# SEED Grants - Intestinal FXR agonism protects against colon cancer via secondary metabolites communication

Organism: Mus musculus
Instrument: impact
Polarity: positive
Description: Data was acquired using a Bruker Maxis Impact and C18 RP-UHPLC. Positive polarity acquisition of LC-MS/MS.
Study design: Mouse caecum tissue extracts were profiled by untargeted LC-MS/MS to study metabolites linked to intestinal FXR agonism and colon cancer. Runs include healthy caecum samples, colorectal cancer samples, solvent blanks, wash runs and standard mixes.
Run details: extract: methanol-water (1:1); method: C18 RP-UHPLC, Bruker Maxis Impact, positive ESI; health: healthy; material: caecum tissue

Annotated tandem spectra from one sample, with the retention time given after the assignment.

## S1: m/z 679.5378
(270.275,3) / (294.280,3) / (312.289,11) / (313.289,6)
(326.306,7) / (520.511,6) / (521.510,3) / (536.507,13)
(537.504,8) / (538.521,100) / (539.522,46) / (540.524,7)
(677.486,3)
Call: [M+H]+ of PE-Cer 34:0;O3, C36H75N2O7P. Confidence 0.94. RT = 9.21 min.
Fragment ions: m/z 312.289 C19H38NO2+; m/z 313.289 C23H37+; m/z 326.306 C20H40NO2+

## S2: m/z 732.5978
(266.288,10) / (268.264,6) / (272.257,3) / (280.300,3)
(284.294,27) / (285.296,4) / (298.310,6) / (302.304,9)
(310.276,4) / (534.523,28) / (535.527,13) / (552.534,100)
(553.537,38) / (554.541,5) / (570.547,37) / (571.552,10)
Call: Likely formula C41H81NO9 ([M+H]+, ion C41H82NO9+). Confidence 0.98. RT = 9.54 min.
Fragment ions: m/z 284.294 C18H38NO+; m/z 298.310 C19H40NO+; m/z 302.304 C18H40NO2+; m/z 534.523 C35H68NO2+; m/z 552.534 C35H70NO3+; m/z 570.547 C35H72NO4+

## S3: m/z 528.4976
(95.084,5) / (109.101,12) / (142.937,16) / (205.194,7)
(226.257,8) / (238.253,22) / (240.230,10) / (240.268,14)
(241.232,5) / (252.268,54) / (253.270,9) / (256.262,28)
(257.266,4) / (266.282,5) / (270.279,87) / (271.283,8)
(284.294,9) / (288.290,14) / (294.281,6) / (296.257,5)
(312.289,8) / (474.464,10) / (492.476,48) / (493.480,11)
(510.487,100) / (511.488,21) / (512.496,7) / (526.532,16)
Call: Likely formula C32H65NO4 ([M+H]+, ion C32H66NO4+). Likely class: Sphingolipids. Confidence 0.96. RT = 9.57 min.
Fragment ions: m/z 95.084 C7H11+; m/z 109.101 C8H13+; m/z 205.194 C15H25+; m/z 238.253 C16H32N+; m/z 240.268 C16H34N+; m/z 252.268 C17H34N+; m/z 256.262 C16H34NO+; m/z 270.279 C17H36NO+; m/z 284.294 C18H38NO+; m/z 288.290 C17H38NO2+; m/z 312.289 C19H38NO2+; m/z 474.464 C32H60NO+; m/z 492.476 C32H62NO2+; m/z 510.487 C32H64NO3+

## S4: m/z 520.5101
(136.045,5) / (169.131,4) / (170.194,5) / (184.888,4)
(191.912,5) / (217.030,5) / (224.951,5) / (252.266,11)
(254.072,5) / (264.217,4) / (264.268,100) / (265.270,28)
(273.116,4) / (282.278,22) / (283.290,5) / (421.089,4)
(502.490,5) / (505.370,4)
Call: Head-group and chain ions give ceramide: Cer 18:1;O2/16:0, C34H67NO3, [M+H-H2O]+. Double-bond positions are not determined. RT = 10.47 min.
Fragment ions: m/z 264.268 C18H34N+; m/z 282.278 C18H36NO+

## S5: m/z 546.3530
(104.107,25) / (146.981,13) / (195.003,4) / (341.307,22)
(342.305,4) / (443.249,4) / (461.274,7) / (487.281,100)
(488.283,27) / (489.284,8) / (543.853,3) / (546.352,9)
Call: Level 3: C26H54NO7P | [M+Na]+ | LPC 18:0 or isomer. RT = 7.20 min.
Fragment ions: m/z 104.107 C5H14NO+; m/z 146.981 C2H5NaO4P+; m/z 341.307 C24H39N+•; m/z 487.281 C23H45NaO7P+; m/z 546.352 precursor

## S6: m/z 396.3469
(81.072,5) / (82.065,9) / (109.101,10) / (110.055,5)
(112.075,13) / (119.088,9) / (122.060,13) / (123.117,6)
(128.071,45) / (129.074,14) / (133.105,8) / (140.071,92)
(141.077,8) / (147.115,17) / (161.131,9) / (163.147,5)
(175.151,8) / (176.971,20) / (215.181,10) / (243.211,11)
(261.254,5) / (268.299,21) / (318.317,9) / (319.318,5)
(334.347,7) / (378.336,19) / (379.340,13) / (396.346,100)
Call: Composition C24H46NO3+; not identified further. Confidence 0.98. RT = 8.97 min.
Ranked candidates: CC(CCCO)C1CCC2C3C(O)CC4CC(O)CCC4(C)C3CCC12C as [M+NH4]+, p=0.30; 1-(2-hydroxyethyl)-3-octadecylpyrrole-2,5-diol, CCCCCCCCCCCCCCCCCCc1cc(O)n(CCO)c1O as [M+H]+, p=0.07; 5beta-Cholane-3alpha,6alpha,24-triol, CC(CCCO)C1CCC2C3CC(O)C4CC(O)CCC4(C)C3CCC12C as [M+NH4]+, p=0.06; other, p=0.57
Fragment ions: m/z 82.065 C5H8N+; m/z 109.101 C8H13+; m/z 112.075 C6H10NO+; m/z 122.060 C7H8NO+; m/z 123.117 C9H15+; m/z 128.071 C6H10NO2+; m/z 140.071 C7H10NO2+; m/z 161.131 C12H17+; m/z 163.147 C12H19+; m/z 268.299 C18H38N+; m/z 334.347 C23H44N+; m/z 378.336 C24H44NO2+; m/z 396.346 precursor

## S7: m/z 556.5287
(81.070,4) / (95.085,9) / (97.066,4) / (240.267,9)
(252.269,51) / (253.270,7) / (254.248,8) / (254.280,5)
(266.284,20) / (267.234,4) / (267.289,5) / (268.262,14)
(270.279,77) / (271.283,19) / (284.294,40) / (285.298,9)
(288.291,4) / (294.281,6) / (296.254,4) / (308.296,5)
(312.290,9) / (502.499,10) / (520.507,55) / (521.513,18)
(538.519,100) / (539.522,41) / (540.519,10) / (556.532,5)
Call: Likely formula C34H69NO4 ([M+H]+, ion C34H70NO4+). Likely class: Sphingolipids. Confidence 0.98. RT = 9.97 min.
Fragment ions: m/z 95.085 C7H11+; m/z 240.267 C16H34N+; m/z 252.269 C17H34N+; m/z 254.248 C16H32NO+; m/z 266.284 C18H36N+; m/z 268.262 C17H34NO+; m/z 270.279 C17H36NO+; m/z 284.294 C18H38NO+; m/z 312.290 C19H38NO2+; m/z 502.499 C34H64NO+; m/z 520.507 C34H66NO2+; m/z 538.519 C34H68NO3+; m/z 556.532 precursor

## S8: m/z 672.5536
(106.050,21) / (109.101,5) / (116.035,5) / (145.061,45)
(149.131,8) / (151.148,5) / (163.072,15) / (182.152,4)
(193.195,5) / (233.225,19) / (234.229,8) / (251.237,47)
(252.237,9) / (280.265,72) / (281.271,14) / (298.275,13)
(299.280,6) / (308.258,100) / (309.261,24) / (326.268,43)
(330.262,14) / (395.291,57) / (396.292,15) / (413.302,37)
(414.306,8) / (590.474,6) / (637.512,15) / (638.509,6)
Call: Likely formula C37H70N2O7 ([M+NH4]+, ion C37H74N3O7+). Likely class: Carboxylic acids and derivatives. Confidence 0.99. RT = 9.96 min.
Ranked candidates for C37H70N2O7 [M+NH4]+: CC(C)CCCCCCCCCCCC(=O)OC(CCCCCCCCCCCC(C)C)CC(=O)NCC(=O)NC(CO)C(=O)O, p=0.46; NAGlySer 15:0/17:0, CCCCCCCCCCCCCCC(=O)OC(CCCCCCCC)CCCCCCCC(=O)NCC(=O)NC(CO)C(=O)O, p=0.08; other, p=0.46
Fragment ions: m/z 106.050 C3H8NO3+; m/z 109.101 C8H13+; m/z 116.035 C4H6NO3+; m/z 145.061 C5H9N2O3+; m/z 149.131 C11H17+; m/z 151.148 C11H19+; m/z 163.072 C5H11N2O4+; m/z 193.195 C14H25+; m/z 233.225 C17H29+; m/z 251.237 C17H31O+; m/z 298.275 C18H36NO2+; m/z 308.258 C19H34NO2+; m/z 326.268 C19H36NO3+; m/z 330.262 C18H36NO4+; m/z 413.302 C22H41N2O5+; m/z 590.474 C31H64N3O7+; m/z 637.512 C37H69N2O6+; m/z 638.509 C36H68N3O6+
